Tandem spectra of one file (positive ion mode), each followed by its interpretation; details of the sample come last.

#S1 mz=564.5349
252.267/0.05
262.254/0.36 C18H32N+
263.258/0.12
264.270/1.00 C18H34N+
265.277/0.14
280.266/0.09 C18H34NO+
282.281/0.26 C18H36NO+
310.311/0.12 C20H40NO+
327.338/0.05
546.524/0.36
547.528/0.06
548.541/0.49
549.545/0.16
561.325/0.12
-> ceramide; Cer 36:2;O2; C36H69NO3; [M+H]+. Retention time: 776 s.

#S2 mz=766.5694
86.097/0.03
125.001/0.04
184.074/1.00 C5H15NO4P+
185.077/0.13
186.078/0.07
339.292/0.02
340.295/0.02
623.506/0.14
624.504/0.05 C33H71NO7P+
707.505/0.03
762.594/0.12
763.598/0.11
764.525/0.07
766.573/0.12 C44H81NO7P+ precursor
-> Composition C44H81NO7P+; not identified further. Class: Glycerophospholipids. Retention time: 769 s.

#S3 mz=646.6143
177.169/0.03
250.249/0.05
252.272/0.07
262.254/0.41 C18H32N+
263.260/0.10
264.270/1.00 C18H34N+
265.274/0.20
266.282/0.04
282.281/0.15 C18H36NO+
598.591/0.03
628.605/0.49 C42H78NO2+
629.603/0.25
630.620/0.08
643.577/0.04
-> Cer 42:3;O2, C42H79NO3, [M+H]+; ceramide by its class-specific fragments. Sum composition; the individual chains are not resolved. Retention time: 750 s.

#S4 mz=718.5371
135.120/0.08
184.074/1.00 C5H15NO4P+
185.079/0.07
239.239/0.05 C16H31O+
282.285/0.05
308.294/0.05
339.286/0.04
359.259/0.34 C23H35O3+
360.259/0.06
364.258/0.08
577.517/0.74
578.518/0.22
581.504/0.09
718.543/0.35 C39H77NO8P+ precursor
-> Composition C39H77NO8P+; not identified further. Class: Glycerophospholipids. Retention time: 785 s.

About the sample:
Organism: Mus musculus
Mass spectrometer: Bruker impact HD (Q-TOF)
Material: colon
Time: embryonic day 17.5
Data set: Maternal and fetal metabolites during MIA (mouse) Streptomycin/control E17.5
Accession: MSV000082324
